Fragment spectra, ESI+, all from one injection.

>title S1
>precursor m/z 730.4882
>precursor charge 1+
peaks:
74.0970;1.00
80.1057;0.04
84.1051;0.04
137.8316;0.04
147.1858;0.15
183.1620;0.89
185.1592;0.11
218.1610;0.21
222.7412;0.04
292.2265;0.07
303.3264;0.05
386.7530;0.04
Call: Unassigned. Elutes at 22 s.

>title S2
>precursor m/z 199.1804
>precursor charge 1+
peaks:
55.0550;0.03
69.0704;0.04
72.0448;0.08 (C3H6NO+)
74.0970;1.00 (C4H12N+)
83.0809;0.02
83.0860;0.09 (C6H11+)
100.0760;0.31 (C5H10NO+)
117.1028;0.02
154.9822;0.02
194.9431;0.04
199.1802;0.25 (C11H23N2O+ precursor)
Call: Likely formula C11H22N2O ([M+H]+, ion C11H23N2O+). Elutes at 29 s.
Ranked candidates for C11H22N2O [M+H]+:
  3-cyclohexyl-1,1-diethylurea, CCN(CC)C(=O)NC1CCCCC1, p=0.20
  something else, p=0.80

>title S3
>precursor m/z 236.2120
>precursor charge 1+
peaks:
70.0657;0.09 (C4H8N+)
82.0656;0.06 (C5H8N+)
84.0812;1.00 (C5H10N+)
96.0811;0.11 (C6H10N+)
98.0967;0.25 (C6H12N+)
110.0967;0.11 (C7H12N+)
112.1123;0.16 (C7H14N+)
122.0965;0.06 (C8H12N+)
124.1122;0.15 (C8H14N+)
127.1230;0.40 (C7H15N2+)
139.1228;0.09 (C8H15N2+)
141.1385;0.19 (C8H17N2+)
153.1385;0.56 (C9H17N2+)
165.1383;0.08 (C10H17N2+)
167.1542;0.25 (C10H19N2+)
179.1541;0.10 (C11H19N2+)
193.1697;0.05 (C12H21N2+)
236.2119;0.32 (C14H26N3+ precursor)
Call: Composition C14H26N3+; not identified further. Elutes at 49 s.

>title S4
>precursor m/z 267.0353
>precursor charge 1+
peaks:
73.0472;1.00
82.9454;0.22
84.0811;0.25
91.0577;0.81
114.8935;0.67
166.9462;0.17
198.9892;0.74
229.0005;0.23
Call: No confident match or formula. Elutes at 50 s.

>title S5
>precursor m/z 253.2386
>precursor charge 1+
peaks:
84.0812;1.00 (C5H10N+)
98.0966;0.06 (C6H12N+)
110.0967;0.12 (C7H12N+)
112.1122;0.04
113.1076;0.05 (C6H13N2+)
124.1120;0.06 (C8H14N+)
127.1230;0.80 (C7H15N2+)
139.1228;0.11 (C8H15N2+)
141.1385;0.13 (C8H17N2+)
153.1386;0.40 (C9H17N2+)
165.1380;0.06 (C10H17N2+)
167.1542;0.18 (C10H19N2+)
179.1543;0.27 (C11H19N2+)
184.1804;0.23 (C10H22N3+)
198.1969;0.05 (C11H24N3+)
210.1961;0.08 (C12H24N3+)
236.2117;0.24 (C14H26N3+)
253.2384;0.41 (C14H29N4+ precursor)
Call: Composition C14H29N4+; not identified further. Elutes at 50 s.

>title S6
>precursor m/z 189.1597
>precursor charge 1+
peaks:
60.0814;0.32 (C3H10N+)
84.0812;1.00 (C5H10N+)
130.0862;0.61 (C6H12NO2+)
133.0346;0.03
144.1382;0.04
189.1596;0.29 (C9H21N2O2+ precursor)
Call: Composition C9H21N2O2+; not identified further. Elutes at 51 s.

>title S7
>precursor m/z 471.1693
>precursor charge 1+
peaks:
112.0508;0.30 (C4H6N3O+)
124.0369;0.13 (C4H7NNaO2+)
150.0524;0.36 (C6H9NNaO2+)
152.0316;0.26 (C5H7NNaO3+)
170.0422;0.24 (C5H9NNaO4+)
195.0736;0.13 (C7H12N2NaO3+)
196.0574;0.12
213.0843;0.60 (C7H14N2NaO4+)
219.2650;0.13
279.0945;0.12
281.0750;0.47 (C10H14N2NaO6+)
297.1049;0.15
299.0850;0.63 (C10H16N2NaO7+)
342.1255;0.31
426.1472;0.39
453.1607;0.16 (C17H26N4NaO9+)
454.1422;0.12
471.1687;1.00 (C17H28N4NaO10+ precursor)
Call: Likely formula C17H28N4O10 ([M+Na]+, ion C17H28N4NaO10+). Another ion of the same compound would help confirm this. Elutes at 58 s.

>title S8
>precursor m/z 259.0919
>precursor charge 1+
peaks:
84.0448;1.00 (C4H6NO+)
102.0552;0.11 (C4H8NO2+)
130.0499;0.33 (C5H8NO3+)
148.0603;0.18 (C5H10NO4+)
167.0814;0.03
195.0763;0.04
241.0816;0.05 (C10H13N2O5+)
Call: Composition C10H15N2O6+; not identified further. Likely class: Carboxylic acids and derivatives. Elutes at 58 s.

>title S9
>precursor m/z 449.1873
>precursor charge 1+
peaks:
82.0656;0.08 (C5H8N+)
84.0448;0.21 (C4H6NO+)
102.0553;0.05 (C4H8NO2+)
128.0706;1.00 (C6H10NO2+)
130.0499;0.08 (C5H8NO3+)
173.0919;0.18 (C7H13N2O3+)
174.0758;0.02
191.1024;0.15 (C7H15N2O4+)
193.0970;0.04 (C10H13N2O2+)
239.1024;0.06 (C11H15N2O4+)
241.0816;0.04 (C10H13N2O5+)
257.1129;0.03
302.1345;0.03
431.1765;0.06 (C17H27N4O9+)
Call: Likely formula C17H28N4O10 ([M+H]+, ion C17H29N4O10+). Elutes at 59 s.
Ranked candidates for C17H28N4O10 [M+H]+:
  NC(CCCC(NC(=O)CCC(NC(=O)C(N)CCC(=O)O)C(=O)O)C(=O)O)C(=O)O (in silico), p=0.11
  NC(CCCC(NC(=O)CCC(NC(=O)CCC(N)C(=O)O)C(=O)O)C(=O)O)C(=O)O (in silico), p=0.07
  something else, p=0.82

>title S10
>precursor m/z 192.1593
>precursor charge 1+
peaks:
55.0548;0.04
56.0501;0.02
58.0658;0.03
59.0498;0.15 (C3H7O+)
69.0705;0.03
70.0657;0.03
81.0704;0.04 (C6H9+)
86.0604;0.02
96.0813;0.02 (C6H10N+)
98.0967;0.52 (C6H12N+)
114.0915;0.05 (C6H12NO+)
116.1071;0.18 (C6H14NO+)
138.1278;0.03 (C9H16N+)
156.1382;0.32 (C9H18NO+)
174.1487;0.99 (C9H20NO2+)
192.1592;1.00 (C9H22NO3+ precursor)
Call: Putatively Triisopropanolamine (C9H21NO3, [M+H]+): CC(O)CN(CC(C)O)CC(C)O. Elutes at 60 s.

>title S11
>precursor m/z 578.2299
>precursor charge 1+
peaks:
82.0657;0.07 (C5H8N+)
84.0449;0.28 (C4H6NO+)
102.0552;0.10 (C4H8NO2+)
128.0706;1.00 (C6H10NO2+)
130.0499;0.09 (C5H8NO3+)
137.0457;0.03
165.1019;0.05 (C9H13N2O+)
173.0920;0.10 (C7H13N2O3+)
191.1025;0.05 (C7H15N2O4+)
193.0971;0.11 (C10H13N2O2+)
239.1024;0.23 (C11H15N2O4+)
241.0817;0.07 (C10H13N2O5+)
302.1343;0.16 (C12H20N3O6+)
322.1392;0.05 (C15H20N3O5+)
368.1449;0.15 (C16H22N3O7+)
413.1652;0.04 (C16H29O12+)
431.1771;0.08
542.2083;0.05 (C22H32N5O11+)
Call: Likely formula C22H35N5O13 ([M+H]+, ion C22H36N5O13+). Elutes at 60 s.
Ranked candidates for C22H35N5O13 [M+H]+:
  NC(CCC(=O)NC(CCCC(NC(=O)CCC(NC(=O)CCC(N)C(=O)O)C(=O)O)C(=O)O)C(=O)O)C(=O)O (in silico), p=0.11
  NC(CCCC(NC(=O)CCC(NC(=O)CCC(NC(=O)CCC(N)C(=O)O)C(=O)O)C(=O)O)C(=O)O)C(=O)O (in silico), p=0.05
  something else, p=0.84

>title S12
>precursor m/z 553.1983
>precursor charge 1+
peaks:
84.0449;1.00 (C4H6NO+)
102.0551;0.25 (C4H8NO2+)
130.0498;0.55 (C5H8NO3+)
148.0604;0.39 (C5H10NO4+)
167.0802;0.06
179.0280;0.05
195.0760;0.16 (C9H11N2O3+)
211.0391;0.05 (C13H7O3+)
213.0866;0.12 (C9H13N2O4+)
224.2648;0.07
241.0812;0.78 (C10H13N2O5+)
259.0923;0.96 (C10H15N2O6+)
293.0534;0.08
401.8047;0.04
455.1026;0.05
476.3170;0.05
Call: Composition C20H33N4O14+; not identified further. Elutes at 60 s.

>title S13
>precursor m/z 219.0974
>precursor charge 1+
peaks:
84.0448;1.00 (C4H6NO+)
90.0554;0.92 (C3H8NO2+)
93.0340;0.03
102.0553;0.05 (C4H8NO2+ (*CCC(N)C(=O)O))
121.0285;0.02
128.0707;0.06 (C6H10NO2+)
130.0499;0.40 (C5H8NO3+)
156.0654;0.45 (C7H10NO3+)
201.0865;0.04 (C8H13N2O4+)
202.0708;0.20 (C8H12NO5+)
219.0970;0.08 (C8H15N2O5+ precursor)
Call: Neutral formula C8H14N2O5 ([M+H]+); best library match Gamma-Glutamylalanine, SMILES CC(NC(=O)CCC(N)C(=O)O)C(=O)O. Stereochemistry is not determined. Elutes at 61 s.

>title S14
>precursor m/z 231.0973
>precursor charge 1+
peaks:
56.0501;0.29 (C3H6N+)
70.0657;0.17 (C4H8N+)
74.0606;0.22 (C3H8NO+)
84.0448;0.52 (C4H6NO+)
84.0812;0.26 (C5H10N+)
88.0397;0.19 (C3H6NO2+)
90.0553;0.18 (C3H8NO2+)
102.0552;0.94 (C4H8NO2+)
116.0707;0.43 (C5H10NO2+)
126.0913;0.15 (C7H12NO+)
130.0500;0.17 (C5H8NO3+)
130.0862;0.23 (C6H12NO2+)
141.0656;0.22 (C6H9N2O2+)
168.0652;0.31 (C8H10NO3+)
185.0918;1.00 (C8H13N2O3+)
196.0603;0.26 (C9H10NO4+)
214.0708;0.17 (C9H12NO5+)
231.0972;0.56 (C9H15N2O5+ precursor)
Call: Composition C9H15N2O5+; not identified further. Elutes at 61 s.

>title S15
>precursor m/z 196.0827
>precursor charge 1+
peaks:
84.0451;0.03
119.0356;0.03
121.0510;0.03
122.0350;0.02
137.0457;0.09 (C5H5N4O+)
152.0565;0.04 (C5H6N5O+)
164.0565;1.00 (C6H6N5O+)
165.0405;0.19 (C6H5N4O2+)
165.0641;0.05
181.0592;0.43 (C6H7N5O2+•)
190.9248;0.02
196.0825;0.33 (C7H10N5O2+ precursor)
Call: Likely formula C7H9N5O2 ([M+H]+, ion C7H10N5O2+). Elutes at 62 s.
Ranked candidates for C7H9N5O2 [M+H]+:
  2-Amino-4-hydroxy-6-(hydroxymethyl)-7,8-dihydropteridine, Nc1nc(=O)c2c([nH]1)NCC(CO)=N2, p=0.06
  2-amino-8-(methoxymethyl)-1,7-dihydropurin-6-one, COCc1nc2nc(N)[nH]c(=O)c2[nH]1, p=0.04
  something else, p=0.90

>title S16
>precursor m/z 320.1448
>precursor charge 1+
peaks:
74.0969;0.15
82.0657;0.09 (C5H8N+)
84.0448;0.15 (C4H6NO+)
84.0810;0.05 (C5H10N+)
102.0548;0.02 (C4H8NO2+)
128.0706;1.00 (C6H10NO2+)
130.0498;0.10 (C5H8NO3+)
173.0920;0.18 (C7H13N2O3+)
174.0761;0.08 (C7H12NO4+)
191.1025;0.29 (C7H15N2O4+)
193.0971;0.04 (C10H13N2O2+)
239.1014;0.04
257.1115;0.03
303.3176;0.03
Call: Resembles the [M+H]+ spectrum of a known compound (NC(CCCCNC(=O)CCC(N)C(=O)O)C(=O)O, m/z 276.1554); the precursor differs by +CO2. So [M+H]+ of C12H21N3O7. The formula is firmer than the structure. Elutes at 62 s.

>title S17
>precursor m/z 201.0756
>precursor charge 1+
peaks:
57.0340;0.61 (C3H5O+)
69.0340;1.00 (C4H5O+)
71.0497;0.40 (C4H7O+)
75.0448;0.24 (C3H7O2+)
81.0340;0.72 (C5H5O+)
83.0497;0.24 (C5H7O+)
84.0449;0.97
85.0289;0.19 (C4H5O2+)
90.0554;0.61
95.0495;0.16 (C6H7O+)
97.0288;0.56 (C5H5O2+)
99.0444;0.56 (C5H7O2+)
111.0441;0.14 (C6H7O2+)
113.0599;0.16 (C6H9O2+)
127.0391;0.18 (C6H7O3+)
153.0544;0.30 (C8H9O3+)
155.0819;0.18
201.0746;0.30 (C9H13O5+ precursor)
Call: Composition C9H13O5+; not identified further. Elutes at 70 s.

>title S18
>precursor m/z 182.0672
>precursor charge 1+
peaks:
86.0354;0.04
91.0546;0.03
113.0459;0.03
119.0493;0.08
123.0441;0.14
126.0775;0.10
127.0615;0.02
136.0757;0.29
137.0458;0.05 (C5H5N4O+)
140.0454;0.13 (C5H6N3O2+)
141.0294;0.05
147.0440;0.06
154.0722;1.00 (C5H8N5O+)
165.0545;0.09
182.0671;0.56 (C6H8N5O2+ precursor)
Call: Composition C6H8N5O2+; not identified further. Elutes at 70 s.
Ranked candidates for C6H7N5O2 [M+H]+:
  2-amino-4a,5,7,8-tetrahydropteridine-4,6-dione, NC1=NC(=O)C2NC(=O)CNC2=N1, p=0.26
  Nc1nc(=O)c2c(c(=O)[nH]1)NCN2, p=0.25
  something else, p=0.49

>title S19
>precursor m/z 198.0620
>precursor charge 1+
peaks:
69.0089;0.03
85.0400;0.03
86.0353;1.00
110.0351;0.06 (C4H4N3O+)
113.0348;0.16 (C4H5N2O2+)
125.0458;0.02
128.0455;0.07 (C4H6N3O2+)
137.0458;0.03
141.0406;0.06 (C4H5N4O2+)
142.0723;0.16
152.0566;0.23 (C5H6N5O+)
153.0405;0.04
154.0724;0.02
156.0402;0.39 (C5H6N3O3+)
170.0671;0.07 (C5H8N5O2+)
180.0514;0.21 (C6H6N5O2+)
181.0354;0.03
198.0620;0.44 (C6H8N5O3+ precursor)
Call: Composition C6H8N5O3+; not identified further. Elutes at 71 s.
Ranked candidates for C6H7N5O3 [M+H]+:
  CN1C(=O)NC2=NNC=NC2(O)C1=O, p=0.21
  Nc1nc2c(c(=O)[nH]1)NC(=O)C(O)N2 (in silico), p=0.07
  2-amino-4-hydroxy-9-methyl-1H-purine-6,8-dione, CN1C(=O)N=C2C(=O)NC(N)=NC21O, p=0.04
  something else, p=0.68

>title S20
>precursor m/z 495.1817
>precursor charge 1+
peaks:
84.0448;0.23 (C4H6NO+)
96.0448;0.12 (C5H6NO+)
98.0602;0.10 (C5H8NO+)
108.0448;0.06 (C6H6NO+)
109.0288;0.07 (C6H5O2+)
124.0394;0.08 (C6H6NO2+)
126.0550;1.00 (C6H8NO2+)
138.0550;0.45 (C7H8NO2+)
140.0705;0.05 (C7H10NO2+)
144.0658;0.07 (C6H10NO3+)
150.0544;0.06 (C8H8NO2+)
168.0654;0.59 (C8H10NO3+)
186.0759;0.12 (C8H12NO4+)
196.0600;0.06 (C9H10NO4+)
204.0867;0.15 (C8H14NO5+)
214.0710;0.19 (C9H12NO5+)
256.0813;0.23 (C11H14NO6+)
274.0923;0.11 (C11H16NO7+)
Call: Composition C19H31N2O13+; not identified further. Likely class: Organooxygen compounds. Elutes at 71 s.

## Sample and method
Source: Synechococcus elongatus
MS platform: Q Exactive HF
Preparation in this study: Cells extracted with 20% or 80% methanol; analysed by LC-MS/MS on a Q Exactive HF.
Sample: genotype: cutA knockout; extract: 20% methanol; strain: PCC 7942
Project: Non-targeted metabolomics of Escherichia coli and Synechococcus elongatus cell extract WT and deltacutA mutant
Keywords: CutA, PII-like
